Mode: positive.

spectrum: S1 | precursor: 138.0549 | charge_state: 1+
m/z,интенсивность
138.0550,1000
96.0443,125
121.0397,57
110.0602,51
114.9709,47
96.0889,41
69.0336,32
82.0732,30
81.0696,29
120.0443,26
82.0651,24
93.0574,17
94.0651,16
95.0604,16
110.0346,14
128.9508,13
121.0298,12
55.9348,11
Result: Composition C7H8NO2+; not identified further. Confidence 1.00. Retention 155 s.
Peak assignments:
69.0336 C4H5O+ (C3H3NO lost)
82.0651 C5H8N+ (C2O2 lost)
93.0574 C6H7N+•
94.0651 C6H8N+ (CO2 lost)
96.0443 C5H6NO+ (C2H2O lost)
110.0602 C6H8NO+ (CO lost)
120.0443 C7H6NO+ (H2O lost)
138.0550 C7H8NO2+ precursor

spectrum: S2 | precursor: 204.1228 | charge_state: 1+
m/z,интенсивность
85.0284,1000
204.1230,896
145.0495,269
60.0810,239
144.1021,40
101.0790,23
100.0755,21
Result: Composition C9H18NO4+; not identified further. Class: Carboxylic acids and derivatives. May be an in-source fragment. Confidence 1.00. Retention 156 s.
Peak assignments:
60.0810 C3H10N+
85.0284 C4H5O2+
145.0495 C6H9O4+ (C3H9N lost)
204.1230 C9H18NO4+ precursor

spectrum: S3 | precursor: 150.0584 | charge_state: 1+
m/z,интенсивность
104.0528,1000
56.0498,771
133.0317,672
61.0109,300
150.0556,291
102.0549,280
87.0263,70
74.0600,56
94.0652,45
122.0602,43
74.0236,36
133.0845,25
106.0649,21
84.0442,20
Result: Methionine, C5H11NO2S, [M+H]+, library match (level 2). SMILES C(CSC)C(N)C(=O)O No standard was run, so an isomer is possible. Belongs to Carboxylic acids and derivatives. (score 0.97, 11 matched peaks). Retention 157 s.
Peak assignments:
56.0498 C3H6N+ (C2H6O2S lost)
61.0109 C2H5S+ (C3H7NO2 lost)
74.0236 C2H4NO2+ (C3H8S lost)
74.0600 C3H8NO+ (C2H4OS lost)
84.0442 C4H6NO+ (CH6OS lost)
87.0263 C4H7S+ (CH5NO2 lost)
102.0549 C4H8NO2+ (CH4S lost)
104.0528 C4H10NS+ (CH2O2 lost)
133.0317 C5H9O2S+ (NH3 lost)

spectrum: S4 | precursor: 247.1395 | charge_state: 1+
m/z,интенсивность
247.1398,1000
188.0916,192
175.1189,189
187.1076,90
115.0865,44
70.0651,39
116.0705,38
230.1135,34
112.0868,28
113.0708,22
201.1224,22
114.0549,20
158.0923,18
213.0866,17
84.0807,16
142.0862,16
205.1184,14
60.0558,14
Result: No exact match. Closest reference: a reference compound, CCC(=O)NC(CCCN=C(N)N)C(=O)O ([M+H]+ 231.1452), shifted by +15.9949 (+O). So [M+H]+ of C9H18N4O4. Most simply an extra oxygen (hydroxylated or oxidized form), position undetermined. The link is tentative. Retention 157 s.
Peak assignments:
70.0651 C4H8N+
112.0868 C5H10N3+
113.0708 C5H9N2O+
115.0865 C5H11N2O+
116.0705 C5H10NO2+
142.0862 C7H12NO2+
158.0923 C6H12N3O2+ (C3H7NO2 lost)
175.1189 C6H15N4O2+ (C3H4O2 lost)
187.1076 C8H15N2O3+ (CH4N2O lost)
188.0916 C8H14NO4+ (CH5N3 lost)
205.1184 C8H17N2O4+ (CH2N2 lost)
230.1135 C9H16N3O4+ (NH3 lost)
247.1398 C9H19N4O4+ precursor

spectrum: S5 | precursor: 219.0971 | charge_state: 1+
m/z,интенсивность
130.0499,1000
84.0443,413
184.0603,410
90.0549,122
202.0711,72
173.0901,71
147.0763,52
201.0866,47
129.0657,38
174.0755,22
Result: C8H15N2O5+; most likely C8H14N2O5 as [M+H]+. No structure assigned. Class: Carboxylic acids and derivatives. Confidence 0.98. Retention 159 s.
Ranked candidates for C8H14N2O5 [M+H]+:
N-lactoylglutamine, CC(O)C(=O)NC(CCC(N)=O)C(=O)O: 49%
something else: 51%
Peak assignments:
84.0443 C4H6NO+
90.0549 C3H8NO2+
130.0499 C5H8NO3+ (C3H7NO2 lost)
147.0763 C5H11N2O3+ (C3H4O2 lost)
184.0603 C8H10NO4+ (H2O + NH3 lost)
201.0866 C8H13N2O4+ (H2O lost)
202.0711 C8H12NO5+ (NH3 lost)

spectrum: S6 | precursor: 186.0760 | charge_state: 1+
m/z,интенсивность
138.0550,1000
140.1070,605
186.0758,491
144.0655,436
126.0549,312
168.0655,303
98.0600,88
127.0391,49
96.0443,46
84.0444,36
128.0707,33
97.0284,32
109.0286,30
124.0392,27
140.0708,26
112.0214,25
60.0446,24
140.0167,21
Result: Composition C8H12NO4+; not identified further. Confidence 1.00. Retention 163 s.
Peak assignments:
96.0443 C5H6NO+ (C3H6O3 lost)
98.0600 C5H8NO+ (C3H4O3 lost)
126.0549 C6H8NO2+ (C2H4O2 lost)
127.0391 C6H7O3+ (C2H5NO lost)
138.0550 C7H8NO2+ (CH4O2 lost)
144.0655 C6H10NO3+ (C2H2O lost)
168.0655 C8H10NO3+ (H2O lost)
186.0758 C8H12NO4+ precursor

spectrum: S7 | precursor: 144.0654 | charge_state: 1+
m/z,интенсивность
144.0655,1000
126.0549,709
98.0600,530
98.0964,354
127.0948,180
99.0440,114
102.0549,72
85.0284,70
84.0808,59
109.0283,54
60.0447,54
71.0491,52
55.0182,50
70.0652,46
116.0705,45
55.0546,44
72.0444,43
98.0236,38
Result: Composition C6H10NO3+; not identified further. Confidence 1.00. Possibly an in-source product of S6. Retention 164 s.
Peak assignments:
55.0182 C3H3O+ (C3H7NO2 lost)
55.0546 C4H7+ (C2H3NO3 lost)
60.0447 C2H6NO+ (C4H4O2 lost)
70.0652 C4H8N+ (C2H2O3 lost)
71.0491 C4H7O+ (C2H3NO2 lost)
72.0444 C3H6NO+ (C3H4O2 lost)
85.0284 C4H5O2+ (C2H5NO lost)
98.0236 C4H4NO2+ (C2H6O lost)
98.0600 C5H8NO+ (CH2O2 lost)
99.0440 C5H7O2+ (CH3NO lost)
102.0549 C4H8NO2+ (C2H2O lost)
109.0283 C6H5O2+ (H2O + NH3 lost)
116.0705 C5H10NO2+ (CO lost)
126.0549 C6H8NO2+ (H2O lost)
144.0655 C6H10NO3+ precursor

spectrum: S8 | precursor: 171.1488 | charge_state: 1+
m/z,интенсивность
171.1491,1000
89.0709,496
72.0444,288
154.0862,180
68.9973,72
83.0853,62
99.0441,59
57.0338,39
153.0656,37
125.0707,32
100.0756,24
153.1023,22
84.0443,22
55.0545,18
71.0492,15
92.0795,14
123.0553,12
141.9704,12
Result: C9H19N2O+; most likely C9H18N2O as [M+H]+. No structure assigned. Confidence 0.93. Retention 170 s.
Ranked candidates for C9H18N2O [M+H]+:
3-Cyclohexyl-1,1-dimethylurea, CN(C)C(=O)NC1CCCCC1: 30%
something else: 70%
Peak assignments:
57.0338 C3H5O+
72.0444 C3H6NO+ (C6H13N lost)
83.0853 C6H11+ (C3H8N2O lost)
84.0443 C4H6NO+ (C5H13N lost)
89.0709 C3H9N2O+ (C6H10 lost)
100.0756 C5H10NO+ (C4H9N lost)
171.1491 C9H19N2O+ precursor

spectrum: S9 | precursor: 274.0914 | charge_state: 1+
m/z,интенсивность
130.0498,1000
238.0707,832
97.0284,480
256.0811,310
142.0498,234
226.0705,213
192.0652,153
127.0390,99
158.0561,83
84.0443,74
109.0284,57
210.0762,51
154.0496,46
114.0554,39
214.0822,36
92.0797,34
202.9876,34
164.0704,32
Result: Composition C11H16NO7+; not identified further. Class: Carboxylic acids and derivatives. Confidence 0.99. Retention 174 s.
Ranked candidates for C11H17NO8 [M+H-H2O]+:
N-Fructosyl pyroglutamate, O=C(O)C1CCC(=O)N1CC1(O)OC(CO)C(O)C1O: 12%
O=C(O)C1CCC(=O)N1CC1(O)OCC(O)C(O)C1O: 7%
O=C(CN1C(=O)CCC1C(=O)O)C(O)C(O)C(O)CO: 4%
something else: 77%
Peak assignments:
84.0443 C4H6NO+
97.0284 C5H5O2+
109.0284 C6H5O2+
127.0390 C6H7O3+
130.0498 C5H8NO3+
142.0498 C6H8NO3+
154.0496 C7H8NO3+
192.0652 C10H10NO3+ (CH6O4 lost)
210.0762 C10H12NO4+ (CH2O2 + H2O lost)
226.0705 C10H12NO5+ (CH4O2 lost)
238.0707 C11H12NO5+ (2 H2O lost)
256.0811 C11H14NO6+ (H2O lost)

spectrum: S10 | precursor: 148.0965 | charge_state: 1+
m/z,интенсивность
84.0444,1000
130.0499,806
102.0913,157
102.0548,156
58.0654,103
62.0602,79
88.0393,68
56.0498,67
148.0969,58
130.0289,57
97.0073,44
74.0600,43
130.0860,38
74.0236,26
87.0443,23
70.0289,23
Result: Composition C6H14NO3+; not identified further. Confidence 1.00. Retention 179 s.
Peak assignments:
56.0498 C3H6N+ (C3H8O3 lost)
58.0654 C3H8N+ (C3H6O3 lost)
62.0602 C2H8NO+ (C4H6O2 lost)
74.0600 C3H8NO+ (C3H6O2 lost)
84.0444 C4H6NO+ (C2H8O2 lost)
88.0393 C3H6NO2+ (C3H8O lost)
102.0548 C4H8NO2+ (C2H6O lost)
102.0913 C5H12NO+ (CH2O2 lost)
148.0969 C6H14NO3+ precursor

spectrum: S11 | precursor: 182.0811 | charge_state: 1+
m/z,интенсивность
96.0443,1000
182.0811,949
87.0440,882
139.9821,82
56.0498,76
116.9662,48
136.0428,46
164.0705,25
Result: Composition C9H12NO3+; not identified further. Confidence 0.98. Retention 181 s.
Ranked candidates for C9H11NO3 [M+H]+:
4-(4-oxo-1-pyridinyl)butanoic acid, O=C(O)CCCn1ccc(=O)cc1: 37%
O=C([O-])CCC[n+]1cccc(O)c1 (in silico): 3%
something else: 60%
Peak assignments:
56.0498 C3H6N+
87.0440 C4H7O2+ (C5H5NO lost)
96.0443 C5H6NO+ (C4H6O2 lost)
182.0811 C9H12NO3+ precursor

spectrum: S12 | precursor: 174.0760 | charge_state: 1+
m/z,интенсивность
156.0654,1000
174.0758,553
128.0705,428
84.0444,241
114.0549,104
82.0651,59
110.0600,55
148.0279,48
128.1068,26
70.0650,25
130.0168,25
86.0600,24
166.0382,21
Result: C7H12NO4+; most likely C7H11NO4 as [M+H]+. No structure assigned. Confidence 0.71. Retention 185 s.
Ranked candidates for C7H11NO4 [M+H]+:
1-(2-hydroxyethyl)-5-oxopyrrolidine-2-carboxylic acid, O=C(O)C1CCC(=O)N1CCO: 17%
4-amino-5,6-dioxoheptanoic acid, CC(=O)C(=O)C(N)CCC(=O)O: 4%
CC(=O)C(=O)NCCCC(=O)O (in silico): 3%
something else: 76%
Peak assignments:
82.0651 C5H8N+ (C2H4O4 lost)
84.0444 C4H6NO+ (C3H6O3 lost)
110.0600 C6H8NO+ (CH2O2 + H2O lost)
114.0549 C5H8NO2+ (C2H4O2 lost)
128.0705 C6H10NO2+ (CH2O2 lost)
156.0654 C7H10NO3+ (H2O lost)
174.0758 C7H12NO4+ precursor

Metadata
Species: Homo sapiens
Sample metadata: material: urine; treatment: smokers; method: LC-MS/MS positive, data-dependent MS2 setting IE0
Title: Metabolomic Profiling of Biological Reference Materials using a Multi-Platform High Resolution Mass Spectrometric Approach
